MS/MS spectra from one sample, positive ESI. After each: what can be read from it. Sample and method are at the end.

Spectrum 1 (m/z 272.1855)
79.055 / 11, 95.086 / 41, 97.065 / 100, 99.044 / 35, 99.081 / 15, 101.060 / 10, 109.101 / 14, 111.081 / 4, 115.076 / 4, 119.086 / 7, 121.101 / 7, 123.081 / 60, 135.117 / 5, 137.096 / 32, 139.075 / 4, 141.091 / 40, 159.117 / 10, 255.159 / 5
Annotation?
The ion is C14H26NO4+. (p = 1.00). RT = 8.2 min

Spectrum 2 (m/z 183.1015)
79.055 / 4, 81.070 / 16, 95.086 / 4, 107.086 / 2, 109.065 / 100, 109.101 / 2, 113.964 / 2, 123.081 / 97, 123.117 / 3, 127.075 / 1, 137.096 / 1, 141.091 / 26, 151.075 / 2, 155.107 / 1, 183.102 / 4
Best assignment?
The ion is C10H15O3+. (p = 0.99). RT = 8.1 min

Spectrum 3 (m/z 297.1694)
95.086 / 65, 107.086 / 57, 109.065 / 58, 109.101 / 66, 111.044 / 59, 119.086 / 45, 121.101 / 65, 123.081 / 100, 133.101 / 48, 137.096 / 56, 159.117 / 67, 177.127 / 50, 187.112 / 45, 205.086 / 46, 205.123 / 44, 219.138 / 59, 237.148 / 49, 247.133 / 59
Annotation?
Likely formula C16H24O5 ([M+H]+, ion C16H25O5+). (p = 0.71). RT = 8.2 min.
Chance of each structure for C16H24O5 [M+H]+: 0.08 COC1=C(C)C2CCC(C)C3CCC4(C)OOC23C(O1)O4; 0.05 7-O-Methylpseudomajucin, COC12CC34CC(=O)OC3(CC(O)C4C)C(C)(CO1)C2C; 0.87 something else

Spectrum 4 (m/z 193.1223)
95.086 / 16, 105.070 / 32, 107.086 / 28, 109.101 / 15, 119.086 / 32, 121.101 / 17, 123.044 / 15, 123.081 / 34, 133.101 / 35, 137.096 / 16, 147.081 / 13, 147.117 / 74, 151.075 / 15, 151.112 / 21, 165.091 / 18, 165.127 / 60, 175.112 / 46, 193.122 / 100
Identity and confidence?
The ion is C12H17O2+. (p = 1.00). RT = 8.2 min

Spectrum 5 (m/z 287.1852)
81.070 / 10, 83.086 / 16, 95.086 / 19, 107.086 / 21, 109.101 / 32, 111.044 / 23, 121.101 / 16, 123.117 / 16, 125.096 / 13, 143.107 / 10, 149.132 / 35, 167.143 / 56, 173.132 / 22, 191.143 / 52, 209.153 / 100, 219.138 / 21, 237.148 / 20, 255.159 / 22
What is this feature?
Likely formula C15H26O5 ([M+H]+, ion C15H27O5+). (p = 0.98). RT = 8.3 min

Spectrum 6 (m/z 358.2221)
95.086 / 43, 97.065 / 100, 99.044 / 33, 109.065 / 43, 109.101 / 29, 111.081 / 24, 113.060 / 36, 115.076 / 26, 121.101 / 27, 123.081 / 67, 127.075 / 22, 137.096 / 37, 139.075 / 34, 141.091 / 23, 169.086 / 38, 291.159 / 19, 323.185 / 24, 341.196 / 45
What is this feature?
Likely formula C18H28O6 ([M+NH4]+, ion C18H32NO6+). (p = 0.95). RT = 8.2 min

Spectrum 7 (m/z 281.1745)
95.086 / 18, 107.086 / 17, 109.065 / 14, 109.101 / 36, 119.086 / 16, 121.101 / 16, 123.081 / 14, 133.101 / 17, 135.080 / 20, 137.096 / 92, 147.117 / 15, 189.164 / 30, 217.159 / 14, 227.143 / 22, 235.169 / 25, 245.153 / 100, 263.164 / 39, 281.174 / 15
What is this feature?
The ion is C16H25O4+. (p = 1.00). RT = 8.3 min

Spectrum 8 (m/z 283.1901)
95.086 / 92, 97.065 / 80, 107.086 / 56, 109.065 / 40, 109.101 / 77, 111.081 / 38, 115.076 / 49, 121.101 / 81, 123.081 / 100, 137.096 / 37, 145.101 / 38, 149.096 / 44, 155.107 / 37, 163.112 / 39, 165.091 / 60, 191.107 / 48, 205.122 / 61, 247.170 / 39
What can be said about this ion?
The ion is C16H27O4+. (p = 1.00). RT = 8.2 min

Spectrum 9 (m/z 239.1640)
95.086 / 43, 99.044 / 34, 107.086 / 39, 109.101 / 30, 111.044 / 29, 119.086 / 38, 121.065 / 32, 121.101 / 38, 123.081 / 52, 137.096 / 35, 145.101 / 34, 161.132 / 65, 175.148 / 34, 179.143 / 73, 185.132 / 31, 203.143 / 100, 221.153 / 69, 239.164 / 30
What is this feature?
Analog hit: 5-hydroxyculmorin | CC1(C)C(O)CCC2(C)C3C(O)CC2(C)C(O)C31 | [M+H-H2O]+ | delta +1.9793 | +O -CH2. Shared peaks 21, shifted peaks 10. That gives C14H23O3+. The formula is firmer than the structure. RT = 8.2 min

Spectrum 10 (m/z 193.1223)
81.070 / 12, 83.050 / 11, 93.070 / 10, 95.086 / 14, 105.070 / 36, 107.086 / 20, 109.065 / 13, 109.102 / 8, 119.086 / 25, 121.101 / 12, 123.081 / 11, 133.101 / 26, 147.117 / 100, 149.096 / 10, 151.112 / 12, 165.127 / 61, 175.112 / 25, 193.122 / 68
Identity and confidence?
The ion is C12H17O2+. (p = 1.00). RT = 8.3 min

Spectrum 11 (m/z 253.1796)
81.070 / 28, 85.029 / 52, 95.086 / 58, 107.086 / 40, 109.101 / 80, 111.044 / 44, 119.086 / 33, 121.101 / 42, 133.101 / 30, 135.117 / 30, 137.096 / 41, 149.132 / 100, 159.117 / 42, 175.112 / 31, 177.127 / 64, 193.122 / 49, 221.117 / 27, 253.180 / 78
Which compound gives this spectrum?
The ion is C15H25O3+. (p = 1.00). RT = 8.3 min

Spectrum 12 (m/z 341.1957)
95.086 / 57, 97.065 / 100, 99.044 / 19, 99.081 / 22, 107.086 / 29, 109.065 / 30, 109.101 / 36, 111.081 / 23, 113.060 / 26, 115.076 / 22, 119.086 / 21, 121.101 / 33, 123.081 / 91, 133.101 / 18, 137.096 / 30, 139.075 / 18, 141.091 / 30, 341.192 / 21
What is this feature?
Ion formula probably C18H29O6+. (p = 0.80). RT = 8.2 min

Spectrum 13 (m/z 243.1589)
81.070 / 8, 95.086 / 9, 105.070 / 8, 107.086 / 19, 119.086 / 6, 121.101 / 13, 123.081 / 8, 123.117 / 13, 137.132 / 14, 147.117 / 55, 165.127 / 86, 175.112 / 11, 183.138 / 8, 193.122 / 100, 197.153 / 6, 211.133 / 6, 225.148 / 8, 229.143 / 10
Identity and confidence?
The ion is C13H23O4+. (p = 1.00). RT = 8.3 min

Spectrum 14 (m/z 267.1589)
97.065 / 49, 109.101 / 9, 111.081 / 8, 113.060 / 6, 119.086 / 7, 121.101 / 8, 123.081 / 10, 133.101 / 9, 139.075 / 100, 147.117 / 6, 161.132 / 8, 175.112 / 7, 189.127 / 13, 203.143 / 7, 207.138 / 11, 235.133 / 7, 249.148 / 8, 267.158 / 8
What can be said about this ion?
The ion is C15H23O4+. (p = 1.00). RT = 8.3 min

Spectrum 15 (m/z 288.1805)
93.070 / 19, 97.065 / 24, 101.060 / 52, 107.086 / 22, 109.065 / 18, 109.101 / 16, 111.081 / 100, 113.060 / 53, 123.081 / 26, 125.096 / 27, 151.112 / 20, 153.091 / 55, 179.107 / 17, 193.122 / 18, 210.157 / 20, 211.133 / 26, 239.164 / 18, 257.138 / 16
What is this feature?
The ion is C14H26NO5+. (p = 0.99). RT = 8.3 min

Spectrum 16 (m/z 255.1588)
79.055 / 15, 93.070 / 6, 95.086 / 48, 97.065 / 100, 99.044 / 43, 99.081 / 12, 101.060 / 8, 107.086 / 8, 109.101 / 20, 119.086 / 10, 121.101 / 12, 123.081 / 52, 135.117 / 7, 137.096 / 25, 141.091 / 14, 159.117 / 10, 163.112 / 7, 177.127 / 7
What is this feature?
The ion is C14H23O4+. (p = 0.99). RT = 8.2 min

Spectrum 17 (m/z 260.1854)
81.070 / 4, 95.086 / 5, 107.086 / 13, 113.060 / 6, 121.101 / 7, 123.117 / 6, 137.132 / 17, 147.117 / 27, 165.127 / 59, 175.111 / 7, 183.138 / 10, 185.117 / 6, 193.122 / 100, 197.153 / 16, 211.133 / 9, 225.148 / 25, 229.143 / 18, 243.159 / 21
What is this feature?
The ion is C13H26NO4+. (p = 1.00). RT = 8.4 min

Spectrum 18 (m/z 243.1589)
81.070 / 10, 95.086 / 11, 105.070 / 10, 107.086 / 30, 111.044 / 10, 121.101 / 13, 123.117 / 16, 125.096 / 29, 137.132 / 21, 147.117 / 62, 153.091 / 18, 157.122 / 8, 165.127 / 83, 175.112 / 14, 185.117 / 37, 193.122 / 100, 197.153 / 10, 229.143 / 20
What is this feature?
The ion is C13H23O4+. (p = 1.00). RT = 8.3 min

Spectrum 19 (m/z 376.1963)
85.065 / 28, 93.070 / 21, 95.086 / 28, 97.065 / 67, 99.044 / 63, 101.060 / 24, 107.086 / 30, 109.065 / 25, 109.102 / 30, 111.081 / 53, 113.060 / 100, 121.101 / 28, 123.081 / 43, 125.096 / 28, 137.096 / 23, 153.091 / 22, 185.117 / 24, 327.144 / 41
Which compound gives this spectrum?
Likely formula C17H26O8 ([M+NH4]+, ion C17H30NO8+). (p = 0.98). RT = 8.2 min

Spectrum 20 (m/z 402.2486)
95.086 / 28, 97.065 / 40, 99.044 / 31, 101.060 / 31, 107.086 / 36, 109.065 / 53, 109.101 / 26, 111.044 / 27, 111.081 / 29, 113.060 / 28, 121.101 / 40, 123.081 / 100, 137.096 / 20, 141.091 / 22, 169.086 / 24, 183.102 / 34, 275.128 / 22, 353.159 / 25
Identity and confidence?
Likely formula C20H32O7 ([M+NH4]+, ion C20H36NO7+). (p = 0.99). RT = 8.3 min

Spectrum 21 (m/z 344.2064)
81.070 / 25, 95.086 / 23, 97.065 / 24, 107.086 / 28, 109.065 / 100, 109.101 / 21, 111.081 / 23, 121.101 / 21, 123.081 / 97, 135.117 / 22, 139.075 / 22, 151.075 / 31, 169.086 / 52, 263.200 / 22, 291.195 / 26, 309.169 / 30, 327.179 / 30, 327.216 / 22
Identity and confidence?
Likely formula C17H26O6 ([M+NH4]+, ion C17H30NO6+). (p = 0.87). RT = 8.4 min

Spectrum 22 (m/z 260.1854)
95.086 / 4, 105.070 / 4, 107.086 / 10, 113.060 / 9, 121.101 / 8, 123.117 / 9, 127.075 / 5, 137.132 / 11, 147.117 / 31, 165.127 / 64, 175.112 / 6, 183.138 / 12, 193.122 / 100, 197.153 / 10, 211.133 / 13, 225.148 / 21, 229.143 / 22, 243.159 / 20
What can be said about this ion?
The ion is C13H26NO4+. (p = 1.00). RT = 8.3 min

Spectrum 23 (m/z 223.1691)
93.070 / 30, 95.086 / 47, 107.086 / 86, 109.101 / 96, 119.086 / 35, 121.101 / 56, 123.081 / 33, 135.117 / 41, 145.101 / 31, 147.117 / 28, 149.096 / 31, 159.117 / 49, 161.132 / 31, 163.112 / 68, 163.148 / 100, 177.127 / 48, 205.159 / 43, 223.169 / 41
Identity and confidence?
The ion is C14H23O2+. (p = 1.00). RT = 8.3 min

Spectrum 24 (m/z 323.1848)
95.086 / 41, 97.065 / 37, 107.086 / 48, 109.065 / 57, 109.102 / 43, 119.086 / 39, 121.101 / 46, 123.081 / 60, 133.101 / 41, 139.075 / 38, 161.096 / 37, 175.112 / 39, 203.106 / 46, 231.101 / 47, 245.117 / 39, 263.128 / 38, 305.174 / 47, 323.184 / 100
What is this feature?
The ion is C18H27O5+. (p = 0.99). RT = 8.1 min

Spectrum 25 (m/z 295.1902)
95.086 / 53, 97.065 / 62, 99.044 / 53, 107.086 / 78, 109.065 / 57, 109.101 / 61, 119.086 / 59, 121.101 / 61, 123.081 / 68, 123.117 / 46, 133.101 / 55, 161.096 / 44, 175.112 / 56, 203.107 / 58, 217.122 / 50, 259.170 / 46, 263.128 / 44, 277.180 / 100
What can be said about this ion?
The ion is C17H27O4+. (p = 0.99). RT = 8.1 min

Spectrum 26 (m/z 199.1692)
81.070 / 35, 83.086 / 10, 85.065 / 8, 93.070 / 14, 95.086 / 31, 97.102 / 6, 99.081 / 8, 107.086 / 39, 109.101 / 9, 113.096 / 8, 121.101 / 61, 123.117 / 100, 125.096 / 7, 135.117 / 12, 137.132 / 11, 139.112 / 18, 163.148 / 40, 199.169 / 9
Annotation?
Likely formula C12H22O2 ([M+H]+, ion C12H23O2+). (p = 0.82). RT = 8.3 min

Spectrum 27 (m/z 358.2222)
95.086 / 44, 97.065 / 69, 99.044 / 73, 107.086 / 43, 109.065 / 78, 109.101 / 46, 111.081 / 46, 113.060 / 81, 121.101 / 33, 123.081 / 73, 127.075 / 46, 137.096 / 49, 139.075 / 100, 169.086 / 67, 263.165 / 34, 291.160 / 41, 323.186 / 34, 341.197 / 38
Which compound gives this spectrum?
Likely formula C18H28O6 ([M+NH4]+, ion C18H32NO6+). (p = 0.95). RT = 8.3 min

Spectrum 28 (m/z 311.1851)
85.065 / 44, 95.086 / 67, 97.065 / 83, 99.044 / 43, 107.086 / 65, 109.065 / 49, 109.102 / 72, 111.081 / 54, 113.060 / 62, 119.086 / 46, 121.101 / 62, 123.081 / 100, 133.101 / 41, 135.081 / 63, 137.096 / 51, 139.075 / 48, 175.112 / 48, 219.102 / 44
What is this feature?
The ion is C17H27O5+. (p = 0.99). RT = 8.2 min

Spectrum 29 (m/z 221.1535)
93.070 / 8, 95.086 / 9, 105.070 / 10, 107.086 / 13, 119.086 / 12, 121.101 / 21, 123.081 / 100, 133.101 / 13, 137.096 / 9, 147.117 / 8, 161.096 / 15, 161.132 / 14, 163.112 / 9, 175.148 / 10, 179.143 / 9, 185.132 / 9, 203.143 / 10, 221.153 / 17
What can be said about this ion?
The ion is C14H21O2+. (p = 1.00). RT = 8.2 min

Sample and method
Source given for the study: environmental samples
Instrument: Q Exactive
Extract: solid-phase extraction, PPL cartridge
Setting: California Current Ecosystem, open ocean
Material: seawater dissolved organic matter
Study: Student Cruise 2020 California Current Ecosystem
Tags: DOM, Ocean, CCE
